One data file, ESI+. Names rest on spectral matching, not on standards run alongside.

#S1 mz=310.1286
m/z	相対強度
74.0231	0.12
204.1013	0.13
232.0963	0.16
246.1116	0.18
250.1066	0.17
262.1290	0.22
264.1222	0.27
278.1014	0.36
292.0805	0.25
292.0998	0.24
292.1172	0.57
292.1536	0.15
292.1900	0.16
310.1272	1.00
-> Likely formula C15H19NO6 ([M+H]+, ion C15H20NO6+). Estimated probability 0.82. Retention 3.2 min.
Peak assignments: 74.0231 C2H4NO2+; 204.1013 C12H14NO2+ loss of C3H6O4; 232.0963 C13H14NO3+ loss of C2H6O3; 246.1116 C14H16NO3+ loss of CH2O2 + H2O; 250.1066 C13H16NO4+ loss of C2H4O2; 264.1222 C14H18NO4+ loss of CH2O2; 278.1014 C14H16NO5+ loss of CH4O; 292.1172 C15H18NO5+ loss of H2O; 310.1272 C15H20NO6+ precursor

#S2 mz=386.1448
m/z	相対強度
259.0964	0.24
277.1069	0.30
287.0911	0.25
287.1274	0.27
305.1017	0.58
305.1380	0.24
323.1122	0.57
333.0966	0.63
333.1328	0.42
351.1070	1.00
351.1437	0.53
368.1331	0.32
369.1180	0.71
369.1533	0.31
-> No annotation. Retention 3.4 min.

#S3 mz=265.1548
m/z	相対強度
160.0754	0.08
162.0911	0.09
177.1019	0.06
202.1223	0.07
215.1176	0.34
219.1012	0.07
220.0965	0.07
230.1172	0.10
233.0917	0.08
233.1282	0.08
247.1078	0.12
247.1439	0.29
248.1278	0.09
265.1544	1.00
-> Composition C14H21N2O3+; not identified further. Estimated probability 0.98. Retention 3.1 min.
Peak assignments: 160.0754 C10H10NO+ loss of C4H11NO2; 162.0911 C10H12NO+ loss of C4H9NO2; 177.1019 C10H13N2O+ loss of C4H8O2; 202.1223 C13H16NO+ loss of CH5NO2; 215.1176 C13H15N2O+ loss of CH6O2; 219.1012 C13H15O3+ loss of CH6N2; 220.0965 C12H14NO3+ loss of C2H7N; 230.1172 C14H16NO2+ loss of H2O + NH3; 233.1282 C13H17N2O2+ loss of CH4O; 247.1439 C14H19N2O2+ loss of H2O; 248.1278 C14H18NO3+ loss of NH3; 265.1544 C14H21N2O3+ precursor

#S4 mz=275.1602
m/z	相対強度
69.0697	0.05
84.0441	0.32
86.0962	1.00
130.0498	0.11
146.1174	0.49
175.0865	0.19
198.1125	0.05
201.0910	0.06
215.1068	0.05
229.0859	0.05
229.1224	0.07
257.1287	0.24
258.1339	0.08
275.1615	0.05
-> Likely formula C12H22N2O5 ([M+H]+, ion C12H23N2O5+). Class: Carboxylic acids and derivatives. Estimated probability 0.99. Retention 3.5 min.
Peak assignments: 69.0697 C5H9+; 84.0441 C4H6NO+ loss of C8H17NO4; 86.0962 C5H12N+ loss of C7H11NO5; 130.0498 C5H8NO3+ loss of C7H15NO2; 146.1174 C7H16NO2+ loss of C5H7NO3; 175.0865 C10H11N2O+ loss of C2H12O4; 198.1125 C10H16NO3+ loss of C2H7NO2; 275.1615 C12H23N2O5+ precursor

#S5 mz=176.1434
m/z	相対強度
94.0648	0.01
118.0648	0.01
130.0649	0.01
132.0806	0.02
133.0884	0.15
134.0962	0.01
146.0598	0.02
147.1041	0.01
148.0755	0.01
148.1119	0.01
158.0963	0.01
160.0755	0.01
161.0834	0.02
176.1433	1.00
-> Composition C12H18N+; not identified further. Estimated probability 1.00. Retention 3.4 min.
Peak assignments: 94.0648 C6H8N+ loss of C6H10; 118.0648 C8H8N+ loss of C4H10; 132.0806 C9H10N+ loss of C3H8; 134.0962 C9H12N+ loss of C3H6; 148.1119 C10H14N+ loss of C2H4; 176.1433 C12H18N+ precursor

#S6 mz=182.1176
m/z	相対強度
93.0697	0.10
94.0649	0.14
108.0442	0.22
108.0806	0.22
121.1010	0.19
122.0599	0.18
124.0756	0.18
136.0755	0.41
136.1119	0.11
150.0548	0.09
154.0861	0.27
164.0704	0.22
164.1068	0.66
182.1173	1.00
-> Composition C10H16NO2+; not identified further. May be an in-source fragment. Estimated probability 1.00. Retention 3.1 min.
Peak assignments: 93.0697 C7H9+ loss of C3H7NO2; 94.0649 C6H8N+ loss of C4H8O2; 108.0442 C6H6NO+ loss of C4H10O; 108.0806 C7H10N+ loss of C3H6O2; 121.1010 C9H13+ loss of CH3NO2; 122.0599 C7H8NO+ loss of C3H8O; 124.0756 C7H10NO+ loss of C3H6O; 136.0755 C8H10NO+ loss of C2H6O; 136.1119 C9H14N+ loss of CH2O2; 154.0861 C8H12NO2+ loss of C2H4; 164.1068 C10H14NO+ loss of H2O; 182.1173 C10H16NO2+ precursor

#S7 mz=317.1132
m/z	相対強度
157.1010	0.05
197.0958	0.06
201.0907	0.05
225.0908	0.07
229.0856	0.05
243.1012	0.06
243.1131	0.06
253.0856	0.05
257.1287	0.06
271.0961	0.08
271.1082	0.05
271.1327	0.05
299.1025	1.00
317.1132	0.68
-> Precursor ion composition C16H17N2O5+; no structure assigned. Retention 3.1 min.
Peak assignments: 157.1010 C12H13+ loss of C4H4N2O5; 197.0958 C14H13O+ loss of C2H4N2O4; 201.0907 C13H13O2+ loss of C3H4N2O3; 225.0908 C15H13O2+ loss of CH4N2O3; 229.0856 C14H13O3+ loss of C2H4N2O2; 243.1012 C15H15O3+ loss of CH2N2O2; 243.1131 C14H15N2O2+ loss of C2H2O3; 299.1025 C16H15N2O4+ loss of H2O; 317.1132 C16H17N2O5+ precursor

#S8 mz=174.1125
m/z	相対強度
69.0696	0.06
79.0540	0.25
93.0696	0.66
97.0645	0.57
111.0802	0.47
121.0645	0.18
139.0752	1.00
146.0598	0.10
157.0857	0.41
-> Likely formula C8H12O3 ([M+NH4]+, ion C8H16NO3+). Estimated probability 0.93. Retention 2.9 min.
Peak assignments: 69.0696 C5H9+ loss of C3H7NO3; 79.0540 C6H7+ loss of C2H9NO3; 93.0696 C7H9+ loss of CH7NO3; 97.0645 C6H9O+ loss of C2H7NO2; 111.0802 C7H11O+ loss of CH5NO2; 121.0645 C8H9O+ loss of 2 H2O + NH3; 139.0752 C8H11O2+ loss of H2O + NH3; 157.0857 C8H13O3+ loss of NH3

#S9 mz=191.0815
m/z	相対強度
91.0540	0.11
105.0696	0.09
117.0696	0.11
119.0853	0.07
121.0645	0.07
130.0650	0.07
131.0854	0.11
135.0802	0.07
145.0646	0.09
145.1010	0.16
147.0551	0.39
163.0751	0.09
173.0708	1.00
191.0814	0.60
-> Composition C10H11N2O2+; not identified further. Estimated probability 1.00. Retention 3.5 min.
Peak assignments: 91.0540 C7H7+ loss of C3H4N2O2; 105.0696 C8H9+ loss of C2H2N2O2; 117.0696 C9H9+ loss of CH2N2O2; 119.0853 C9H11+ loss of CN2O2; 121.0645 C8H9O+ loss of C2H2N2O; 130.0650 C9H8N+ loss of CH3NO2; 135.0802 C9H11O+ loss of CN2O; 147.0551 C8H7N2O+ loss of C2H4O; 173.0708 C10H9N2O+ loss of H2O; 191.0814 C10H11N2O2+ precursor

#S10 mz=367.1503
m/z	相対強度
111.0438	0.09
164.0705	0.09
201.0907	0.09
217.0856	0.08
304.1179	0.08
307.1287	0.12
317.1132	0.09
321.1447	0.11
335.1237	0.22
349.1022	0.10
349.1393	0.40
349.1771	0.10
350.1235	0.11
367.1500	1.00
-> Composition C17H23N2O7+; not identified further. Estimated probability 0.97. Retention 3.1 min.
Peak assignments: 111.0438 C6H7O2+; 164.0705 C9H10NO2+; 201.0907 C13H13O2+ loss of C4H10N2O5; 217.0856 C13H13O3+ loss of C4H10N2O4; 304.1179 C16H18NO5+ loss of CH5NO2; 307.1287 C15H19N2O5+ loss of C2H4O2; 317.1132 C16H17N2O5+ loss of CH6O2; 321.1447 C16H21N2O5+ loss of CH2O2; 335.1237 C16H19N2O6+ loss of CH4O; 349.1393 C17H21N2O6+ loss of H2O; 350.1235 C17H20NO7+ loss of NH3; 367.1500 C17H23N2O7+ precursor

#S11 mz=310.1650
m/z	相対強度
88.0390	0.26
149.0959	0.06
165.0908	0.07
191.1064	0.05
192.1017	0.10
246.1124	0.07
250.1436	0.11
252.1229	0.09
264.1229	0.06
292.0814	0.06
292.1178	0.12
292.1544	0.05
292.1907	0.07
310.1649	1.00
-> Composition C16H24NO5+; not identified further. Estimated probability 1.00. Retention 2.9 min.
Peak assignments: 88.0390 C3H6NO2+; 149.0959 C10H13O+ loss of C6H11NO4; 165.0908 C10H13O2+ loss of C6H11NO3; 191.1064 C12H15O2+ loss of C4H9NO3; 192.1017 C11H14NO2+ loss of C5H10O3; 246.1124 C14H16NO3+ loss of C2H8O2; 250.1436 C14H20NO3+ loss of C2H4O2; 252.1229 C13H18NO4+ loss of C3H6O; 264.1229 C14H18NO4+ loss of C2H6O; 292.1544 C16H22NO4+ loss of H2O; 310.1649 C16H24NO5+ precursor

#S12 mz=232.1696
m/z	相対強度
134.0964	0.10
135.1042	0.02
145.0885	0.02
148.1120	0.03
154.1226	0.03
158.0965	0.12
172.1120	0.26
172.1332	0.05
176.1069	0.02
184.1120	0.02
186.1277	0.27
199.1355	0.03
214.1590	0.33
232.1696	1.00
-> Likely formula C15H21NO ([M+H]+, ion C15H22NO+). Estimated probability 0.83. Retention 2.9 min.
Peak assignments: 134.0964 C9H12N+ loss of C6H10O; 148.1120 C10H14N+ loss of C5H8O; 154.1226 C9H16NO+ loss of C6H6; 158.0965 C11H12N+ loss of C4H10O; 172.1120 C12H14N+ loss of C3H8O; 176.1069 C11H14NO+ loss of C4H8; 184.1120 C13H14N+ loss of C2H8O; 186.1277 C13H16N+ loss of C2H6O; 214.1590 C15H20N+ loss of H2O; 232.1696 C15H22NO+ precursor

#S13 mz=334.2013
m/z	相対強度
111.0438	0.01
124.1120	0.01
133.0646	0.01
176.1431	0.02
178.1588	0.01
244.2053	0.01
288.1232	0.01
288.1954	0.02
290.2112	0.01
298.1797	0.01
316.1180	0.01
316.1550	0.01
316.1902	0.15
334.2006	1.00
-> Likely formula C19H27NO4 ([M+H]+, ion C19H28NO4+). Estimated probability 0.87. Retention 3.5 min.
Peak assignments: 111.0438 C6H7O2+; 124.1120 C8H14N+; 133.0646 C9H9O+; 176.1431 C12H18N+ loss of C7H10O4; 178.1588 C12H20N+ loss of C7H8O4; 244.2053 C17H26N+ loss of C2H2O4; 288.1954 C18H26NO2+ loss of CH2O2; 290.2112 C18H28NO2+ loss of CO2; 298.1797 C19H24NO2+ loss of 2 H2O; 316.1902 C19H26NO3+ loss of H2O; 334.2006 C19H28NO4+ precursor

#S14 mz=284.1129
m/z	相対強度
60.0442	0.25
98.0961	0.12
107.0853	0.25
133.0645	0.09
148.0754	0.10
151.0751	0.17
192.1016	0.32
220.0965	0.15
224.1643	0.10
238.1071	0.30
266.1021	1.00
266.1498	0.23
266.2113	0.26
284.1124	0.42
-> Likely formula C13H17NO6 ([M+H]+, ion C13H18NO6+). Estimated probability 0.86. Retention 3.0 min.
Peak assignments: 60.0442 C2H6NO+; 98.0961 C6H12N+ loss of C7H6O6; 107.0853 C8H11+ loss of C5H7NO6; 133.0645 C9H9O+ loss of C4H9NO5; 148.0754 C9H10NO+ loss of C4H8O5; 151.0751 C9H11O2+ loss of C4H7NO4; 192.1016 C11H14NO2+ loss of C2H4O4; 220.0965 C12H14NO3+ loss of CH2O2 + H2O; 238.1071 C12H16NO4+ loss of CH2O2; 266.1021 C13H16NO5+ loss of H2O; 284.1124 C13H18NO6+ precursor

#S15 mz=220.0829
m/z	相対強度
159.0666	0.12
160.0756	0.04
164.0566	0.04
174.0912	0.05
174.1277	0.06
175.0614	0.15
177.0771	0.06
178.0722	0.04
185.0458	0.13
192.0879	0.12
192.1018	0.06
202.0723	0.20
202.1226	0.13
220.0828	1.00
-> Level 3: C9H9N5O2 | [M+H]+ | CCC(=O)c1cnc2[nH]c(N)nc(=O)c2n1 or isomer. Retention 3.1 min.
Peak assignments: 159.0666 C8H7N4+ loss of CH3NO2; 164.0566 C6H6N5O+ loss of C3H4O; 175.0614 C8H7N4O+ loss of CH3NO; 177.0771 C8H9N4O+ loss of HNCO; 178.0722 C7H8N5O+ loss of C2H2O; 185.0458 C9H5N4O+ loss of H2O + NH3; 192.0879 C8H10N5O+ loss of CO; 202.0723 C9H8N5O+ loss of H2O; 220.0828 C9H10N5O2+ precursor

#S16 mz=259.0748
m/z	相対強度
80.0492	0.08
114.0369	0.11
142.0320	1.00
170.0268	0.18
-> Likely formula C10H14N2O4S ([M+H]+, ion C10H15N2O4S+). Class: Carboxylic acids and derivatives. Estimated probability 0.98. Retention 3.4 min.
Peak assignments: 80.0492 C5H6N+ loss of C5H9NO4S; 114.0369 C5H8NS+ loss of C5H7NO4; 142.0320 C6H8NOS+ loss of C4H7NO3; 170.0268 C7H8NO2S+ loss of C3H7NO2

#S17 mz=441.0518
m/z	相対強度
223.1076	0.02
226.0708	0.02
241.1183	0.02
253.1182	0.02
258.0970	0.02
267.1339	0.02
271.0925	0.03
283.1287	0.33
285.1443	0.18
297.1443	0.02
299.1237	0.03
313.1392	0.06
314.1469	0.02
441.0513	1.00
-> Not annotated. Retention 2.9 min.

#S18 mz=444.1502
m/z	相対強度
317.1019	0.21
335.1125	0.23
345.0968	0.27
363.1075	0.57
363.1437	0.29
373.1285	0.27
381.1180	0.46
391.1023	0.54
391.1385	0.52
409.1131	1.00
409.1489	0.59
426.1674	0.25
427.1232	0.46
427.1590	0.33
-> Likely formula C19H22O11 ([M+NH4]+, ion C19H26NO11+). Estimated probability 0.98. Retention 3.3 min.
Possible structures for C19H22O11 [M+NH4]+ (probability): 0.10 CC(C)(C)C1CC2OC(=O)C34OC5OC(=O)C(O)C51C23C(O)C1OC(=O)C(O)C14O; 0.90 other
Peak assignments: 317.1019 C17H17O6+ loss of C2H9NO5; 335.1125 C17H19O7+ loss of C2H7NO4; 345.0968 C18H17O7+ loss of CH9NO4; 363.1075 C18H19O8+ loss of CH7NO3; 381.1180 C18H21O9+ loss of CH5NO2; 391.1023 C19H19O9+ loss of 2 H2O + NH3; 409.1131 C19H21O10+ loss of H2O + NH3; 427.1232 C19H23O11+ loss of NH3

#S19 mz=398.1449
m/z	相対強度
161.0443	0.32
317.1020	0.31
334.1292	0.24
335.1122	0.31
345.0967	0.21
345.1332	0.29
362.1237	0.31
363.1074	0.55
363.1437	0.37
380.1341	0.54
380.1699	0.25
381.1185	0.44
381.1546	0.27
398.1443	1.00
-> Composition C18H24NO9+; not identified further. Estimated probability 0.99. Retention 3.1 min.
Peak assignments: 161.0443 C6H9O5+; 317.1020 C17H17O6+ loss of CH7NO3; 335.1122 C17H19O7+ loss of CH5NO2; 345.0967 C18H17O7+ loss of 2 H2O + NH3; 362.1237 C18H20NO7+ loss of 2 H2O; 363.1074 C18H19O8+ loss of H2O + NH3; 380.1341 C18H22NO8+ loss of H2O; 398.1443 C18H24NO9+ precursor

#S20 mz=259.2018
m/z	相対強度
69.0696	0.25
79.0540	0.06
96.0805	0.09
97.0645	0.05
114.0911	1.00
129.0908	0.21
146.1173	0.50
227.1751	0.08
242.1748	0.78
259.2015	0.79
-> Likely formula C13H26N2O3 ([M+H]+, ion C13H27N2O3+). Class: Fatty Acyls. Estimated probability 0.99. Retention 3.0 min.
Possible structures for C13H26N2O3 [M+H]+ (probability): 0.14 methyl 6-(6-aminohexanoylamino)hexanoate, COC(=O)CCCCCNC(=O)CCCCCN (in silico); 0.86 other
Peak assignments: 69.0696 C5H9+ loss of C8H18N2O3; 79.0540 C6H7+ loss of C7H20N2O3; 96.0805 C6H10N+ loss of C7H17NO3; 97.0645 C6H9O+ loss of C7H18N2O2; 114.0911 C6H12NO+ loss of C7H15NO2; 129.0908 C7H13O2+ loss of C6H14N2O; 146.1173 C7H16NO2+ loss of C6H11NO; 227.1751 C12H23N2O2+ loss of CH4O; 242.1748 C13H24NO3+ loss of NH3; 259.2015 C13H27N2O3+ precursor

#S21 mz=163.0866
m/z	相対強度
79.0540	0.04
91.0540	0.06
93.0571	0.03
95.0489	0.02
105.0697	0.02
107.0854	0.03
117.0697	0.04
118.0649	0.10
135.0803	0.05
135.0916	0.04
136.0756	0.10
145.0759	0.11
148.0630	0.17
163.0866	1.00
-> Composition C9H11N2O+; not identified further. Estimated probability 1.00. Retention 3.0 min.
Peak assignments: 79.0540 C6H7+ loss of C3H4N2O; 91.0540 C7H7+ loss of C2H4N2O; 93.0571 C6H7N+•; 95.0489 C6H7O+ loss of C3H4N2; 105.0697 C8H9+ loss of CH2N2O; 107.0854 C8H11+ loss of CN2O; 118.0649 C8H8N+ loss of CH3NO; 135.0916 C8H11N2+ loss of CO; 136.0756 C8H10NO+ loss of HCN; 145.0759 C9H9N2+ loss of H2O; 148.0630 C8H8N2O+•; 163.0866 C9H11N2O+ precursor

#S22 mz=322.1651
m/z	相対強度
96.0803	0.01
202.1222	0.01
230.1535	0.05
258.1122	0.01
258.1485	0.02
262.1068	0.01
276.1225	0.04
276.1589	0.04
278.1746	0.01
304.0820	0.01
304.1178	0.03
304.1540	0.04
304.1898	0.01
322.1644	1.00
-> Likely formula C17H23NO5 ([M+H]+, ion C17H24NO5+). Estimated probability 0.88. Retention 3.0 min.
Peak assignments: 96.0803 C6H10N+; 202.1222 C13H16NO+ loss of C4H8O4; 230.1535 C15H20NO+ loss of C2H4O4; 258.1122 C15H16NO3+ loss of C2H8O2; 258.1485 C16H20NO2+ loss of CH2O2 + H2O; 262.1068 C14H16NO4+ loss of C3H8O; 276.1225 C15H18NO4+ loss of C2H6O; 276.1589 C16H22NO3+ loss of CH2O2; 278.1746 C16H24NO3+ loss of CO2; 304.1540 C17H22NO4+ loss of H2O; 322.1644 C17H24NO5+ precursor

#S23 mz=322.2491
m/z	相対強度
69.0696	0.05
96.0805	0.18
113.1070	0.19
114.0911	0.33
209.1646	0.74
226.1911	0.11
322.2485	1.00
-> Tentative composition C18H32N3O2+. Estimated probability 0.83. Retention 3.3 min.
Peak assignments: 69.0696 C5H9+; 96.0805 C6H10N+; 113.1070 C6H13N2+; 114.0911 C6H12NO+; 209.1646 C12H21N2O+ loss of C6H11NO; 226.1911 C12H24N3O+ loss of C6H8O; 322.2485 C18H32N3O2+ precursor

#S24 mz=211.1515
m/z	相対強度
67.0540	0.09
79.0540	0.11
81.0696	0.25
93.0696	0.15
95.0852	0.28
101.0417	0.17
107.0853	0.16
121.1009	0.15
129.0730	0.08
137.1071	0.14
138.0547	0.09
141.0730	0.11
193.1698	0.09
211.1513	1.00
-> Composition C13H23S+; not identified further. Estimated probability 0.99. Retention 3.0 min.
Peak assignments: 67.0540 C5H7+ loss of C8H16S; 79.0540 C6H7+ loss of C7H16S; 81.0696 C6H9+ loss of C7H14S; 93.0696 C7H9+ loss of C6H14S; 95.0852 C7H11+ loss of C6H12S; 101.0417 C5H9S+ loss of C8H14; 107.0853 C8H11+ loss of C5H12S; 121.1009 C9H13+ loss of C4H10S; 129.0730 C7H13S+ loss of C6H10; 141.0730 C8H13S+ loss of C5H10; 211.1513 C13H23S+ precursor

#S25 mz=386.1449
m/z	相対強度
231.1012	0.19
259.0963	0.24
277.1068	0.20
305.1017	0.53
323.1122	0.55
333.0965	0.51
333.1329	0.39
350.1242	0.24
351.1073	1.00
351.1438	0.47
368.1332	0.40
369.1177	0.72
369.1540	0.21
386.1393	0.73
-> Unassigned. Retention 3.2 min.

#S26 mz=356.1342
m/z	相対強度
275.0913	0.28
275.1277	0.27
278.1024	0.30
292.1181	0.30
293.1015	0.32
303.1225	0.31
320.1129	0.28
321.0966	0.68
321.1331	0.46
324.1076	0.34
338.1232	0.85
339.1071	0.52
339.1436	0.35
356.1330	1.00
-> Composition C16H22NO8+; not identified further. Estimated probability 0.94. Retention 3.5 min.
Peak assignments: 275.0913 C15H15O5+ loss of CH7NO3; 278.1024 C14H16NO5+ loss of C2H6O3; 292.1181 C15H18NO5+ loss of CH2O2 + H2O; 293.1015 C15H17O6+ loss of CH5NO2; 320.1129 C16H18NO6+ loss of 2 H2O; 321.0966 C16H17O7+ loss of H2O + NH3; 324.1076 C15H18NO7+ loss of CH4O; 338.1232 C16H20NO7+ loss of H2O; 339.1071 C16H19O8+ loss of NH3; 356.1330 C16H22NO8+ precursor

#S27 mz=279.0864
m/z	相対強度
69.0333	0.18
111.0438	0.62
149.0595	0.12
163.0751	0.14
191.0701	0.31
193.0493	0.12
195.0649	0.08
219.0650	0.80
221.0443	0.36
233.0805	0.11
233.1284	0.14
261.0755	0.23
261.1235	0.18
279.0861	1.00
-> Composition C14H15O6+; not identified further. Estimated probability 0.99. Retention 3.2 min.
Peak assignments: 69.0333 C4H5O+; 111.0438 C6H7O2+ loss of C8H8O4; 149.0595 C9H9O2+ loss of C5H6O4; 163.0751 C10H11O2+ loss of C4H4O4; 191.0701 C11H11O3+ loss of C3H4O3; 193.0493 C10H9O4+ loss of C4H6O2; 195.0649 C10H11O4+ loss of C4H4O2; 219.0650 C12H11O4+ loss of C2H4O2; 221.0443 C11H9O5+ loss of C3H6O; 233.0805 C13H13O4+ loss of CH2O2; 261.0755 C14H13O5+ loss of H2O; 279.0861 C14H15O6+ precursor

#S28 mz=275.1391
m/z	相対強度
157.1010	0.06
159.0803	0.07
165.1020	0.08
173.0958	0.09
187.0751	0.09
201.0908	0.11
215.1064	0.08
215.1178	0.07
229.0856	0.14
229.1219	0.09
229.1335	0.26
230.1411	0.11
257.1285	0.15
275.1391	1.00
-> Tentative composition C15H19N2O3+. Estimated probability 0.69. Retention 3.2 min.
Peak assignments: 157.1010 C12H13+ loss of C3H6N2O3; 159.0803 C11H11O+ loss of C4H8N2O2; 165.1020 C9H13N2O+ loss of C6H6O2; 173.0958 C12H13O+ loss of C3H6N2O2; 187.0751 C12H11O2+ loss of C3H8N2O; 201.0908 C13H13O2+ loss of C2H6N2O; 215.1064 C14H15O2+ loss of CH4N2O; 215.1178 C13H15N2O+ loss of C2H4O2; 229.0856 C14H13O3+ loss of CH6N2; 229.1335 C14H17N2O+ loss of CH2O2; 230.1411 C14H18N2O+•; 257.1285 C15H17N2O2+ loss of H2O; 275.1391 C15H19N2O3+ precursor

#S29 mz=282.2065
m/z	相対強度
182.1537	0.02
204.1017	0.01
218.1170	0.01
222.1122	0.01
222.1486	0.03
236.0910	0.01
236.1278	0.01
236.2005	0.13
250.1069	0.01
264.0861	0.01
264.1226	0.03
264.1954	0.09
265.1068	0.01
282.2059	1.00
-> Composition C16H28NO3+; not identified further. Estimated probability 0.94. Retention 3.4 min.
Peak assignments: 182.1537 C11H20NO+ loss of C5H8O2; 222.1486 C13H20NO2+ loss of C3H8O; 236.2005 C15H26NO+ loss of CH2O2; 264.1954 C16H26NO2+ loss of H2O; 282.2059 C16H28NO3+ precursor

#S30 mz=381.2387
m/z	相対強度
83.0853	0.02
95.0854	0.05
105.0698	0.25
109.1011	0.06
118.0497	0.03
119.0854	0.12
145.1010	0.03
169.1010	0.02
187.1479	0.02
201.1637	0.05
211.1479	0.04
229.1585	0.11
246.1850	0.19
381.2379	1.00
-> Tentative composition C20H33N2O5+. This ion alone may not settle the call. Estimated probability 0.75. Retention 3.2 min.
Peak assignments: 83.0853 C6H11+; 95.0854 C7H11+; 105.0698 C8H9+; 109.1011 C8H13+; 118.0497 C4H8NO3+; 119.0854 C9H11+; 145.1010 C11H13+; 169.1010 C13H13+; 187.1479 C14H19+ loss of C6H14N2O5; 201.1637 C15H21+ loss of C5H12N2O5; 229.1585 C16H21O+ loss of C4H12N2O4; 246.1850 C16H24NO+ loss of C4H9NO4; 381.2379 C20H33N2O5+ precursor

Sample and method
Acquired on: Orbitrap Fusion Lumos
Method: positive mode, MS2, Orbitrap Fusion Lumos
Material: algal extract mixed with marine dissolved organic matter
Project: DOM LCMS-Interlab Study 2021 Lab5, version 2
